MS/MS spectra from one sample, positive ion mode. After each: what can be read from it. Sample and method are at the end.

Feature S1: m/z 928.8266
265.2518 8
339.2878 8
577.5153 18 C37H69O4+
599.4998 12
601.5155 121 C39H69O4+
603.5315 396 C39H71O4+
605.5460 102 C39H73O4+
606.5497 8
607.5538 8
627.5301 65 C41H71O4+
629.5466 211 C41H73O4+
631.5621 82 C41H75O4+
655.5604 16 C43H75O4+
885.7845 11
902.8102 116 C57H108NO6+ loss of C2H2
911.7997 55 C59H107O6+ loss of NH3
928.8262 999 precursor
Call: The ion is C59H110NO6+. Class: Glycerolipids. Elutes at 644 s.

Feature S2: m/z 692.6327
369.3514 999 C27H45+
671.5721 185
692.6323 269 precursor
Call: CE 20:3, C47H78O2, [M+NH4]+; cholesteryl ester by its class-specific fragments. Double-bond position and branching are not determined. Elutes at 649 s.

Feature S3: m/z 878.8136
551.4998 18
577.5146 763 C37H69O4+
579.5297 880 C37H71O4+
605.5457 821 C39H73O4+
861.7858 25
866.8138 30
875.9909 27
878.8088 999 precursor
Call: [M+NH4]+ of TG 52:1, C55H104O6 (rule-based lipid annotation). Elutes at 650 s.

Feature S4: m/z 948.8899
88.1129 70
265.2519 26
577.5142 59 C37H69O4+
603.5299 678
605.5456 999 C39H73O4+
607.5602 77
631.5607 78
904.8251 113 C57H110NO6+ loss of C3H8
948.8882 402 precursor
Call: C60H118NO6+; most likely C60H114O6 as [M+NH4]+. No structure assigned. Class: Glycerolipids. Elutes at 653 s.

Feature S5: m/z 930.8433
575.4994 12
579.5316 311 C37H71O4+
580.5353 526
601.5153 50 C39H69O4+
603.5314 136 C39H71O4+
605.5469 27 C39H73O4+
629.5472 60 C41H73O4+
631.5633 290 C41H75O4+
633.5781 72 C41H77O4+
657.5779 23 C43H77O4+
867.8143 46 C58H107O4+ loss of CH5NO2
913.8165 24 C59H109O6+ loss of NH3
930.8439 999 precursor
Call: Lipid: TG 56:3 (C59H108O6, [M+NH4]+). Elutes at 657 s.

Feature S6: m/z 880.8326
369.3501 423 C27H45+
429.3701 56 C29H49O2+
478.3873 60 C29H52NO4+
551.4979 20
579.5314 579 C37H71O4+
593.5458 61 C38H73O4+
607.5612 302 C39H75O4+
642.6121 45
880.8260 999 precursor
Call: [M+NH4]+ of TG 52:0, C55H106O6 (rule-based lipid annotation). Elutes at 668 s.

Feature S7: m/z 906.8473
577.5149 32 C37H69O4+
579.5305 94 C37H71O4+
593.5450 11
605.5464 468 C39H73O4+
607.5618 308 C39H75O4+
633.5772 44 C41H77O4+
880.8242 143
906.8415 999 precursor
Call: Level 3: TG 54:1 | C57H108O6 | [M+NH4]+. Elutes at 668 s.

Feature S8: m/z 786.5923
184.0721 755 C5H15NO4P+
185.0743 27
413.2639 181 C19H42O7P+
758.5634 999 C42H81NO8P+ loss of C2H4
760.5771 796
786.5947 919 precursor
Call: The ion is C44H85NO8P+. Class: Glycerophospholipids. Elutes at 672 s.

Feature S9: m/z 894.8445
563.5347 29
565.5516 77 C37H73O3+
577.5181 22
579.5317 308 C37H71O4+
591.5671 153 C39H75O3+
593.5466 14
607.5631 613 C39H75O4+
758.5617 81
760.5775 52
786.5966 114
815.6956 61
847.8046 23
864.8309 102 C55H110NO5+ loss of CH2O
894.8445 999 precursor
Call: [M+NH4]+ of TG 53:0, C56H108O6 (rule-based lipid annotation). Elutes at 673 s.

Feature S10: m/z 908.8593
369.3505 188 C27H45+
523.4692 24
551.4998 56 C35H67O4+
579.5314 62 C37H71O4+
607.5636 710 C39H75O4+
635.5945 172 C41H79O4+
656.6282 30
663.6274 23
908.8605 999 precursor
Call: Level 3: TG 54:0 | C57H110O6 | [M+NH4]+. Sum composition; the individual chains are not resolved. Elutes at 681 s.

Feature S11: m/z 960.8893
369.3502 53 C27H45+
430.3738 23
549.4876 7
575.5007 83 C37H67O4+
577.5161 60 C37H69O4+
603.5327 136 C39H71O4+
605.5480 30 C39H73O4+
633.5775 35 C41H77O4+
635.5948 68 C41H79O4+
659.5939 29 C43H79O4+
661.6101 295 C43H81O4+
663.6243 95 C43H83O4+
670.6427 13
687.6248 103 C45H83O4+
689.6418 15 C45H85O4+
934.8745 301 C59H116NO6+ loss of C2H2
943.8619 9
960.8914 999 precursor
Call: The ion is C61H118NO6+. Class: Glycerolipids. Elutes at 684 s.

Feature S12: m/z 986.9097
184.0725 65
417.3712 9
429.3699 102 C29H49O2+
445.3651 61 C29H49O3+
601.5151 186 C39H69O4+
603.5283 24
687.6243 192 C45H83O4+
689.6408 157 C45H85O4+
713.6400 12
760.5775 385
969.8772 26 C63H117O6+ loss of NH3
986.9057 999 precursor
Call: [M+NH4]+ of TG 60:3, C63H116O6 (rule-based lipid annotation). Elutes at 686 s.

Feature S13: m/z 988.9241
184.0722 20
383.3280 14 C27H43O+
575.4994 26 C37H67O4+
577.5122 7
603.5316 200 C39H71O4+
687.6257 38 C45H83O4+
689.6412 323 C45H85O4+
691.6544 62 C45H87O4+
715.6561 33 C47H87O4+
760.5787 231
971.8835 9
988.9227 999 precursor
Call: triacylglycerol; TG 60:2; C63H118O6; [M+NH4]+. Elutes at 700 s.

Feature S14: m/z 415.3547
123.0804 22
135.0800 27 C9H11O+
149.0962 25
151.0746 684 C9H11O2+
165.0895 34
177.0902 223 C11H13O2+
191.1060 193 C12H15O2+
205.1213 159 C13H17O2+
219.1367 35 C14H19O2+ loss of C14H28
387.3224 16
397.3460 19
415.3549 999 precursor
Call: The ion is C28H47O2+. Elutes at 710 s.

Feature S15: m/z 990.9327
577.5152 106 C37H69O4+
605.5461 137 C39H73O4+
633.5768 9 C41H77O4+
661.6068 8
689.6396 134 C45H85O4+
691.6553 218 C45H87O4+
717.6703 122 C47H89O4+
973.9073 5
987.7659 6
990.9360 999 precursor
Call: Ion formula probably C63H124NO6+. Elutes at 718 s.

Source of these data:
Organism or sample type: Homo sapiens
This injection: material: plasma
Title: Metabolomics Workbench ST000668 - GNPS - Diet manipulation on the lipidome
MassIVE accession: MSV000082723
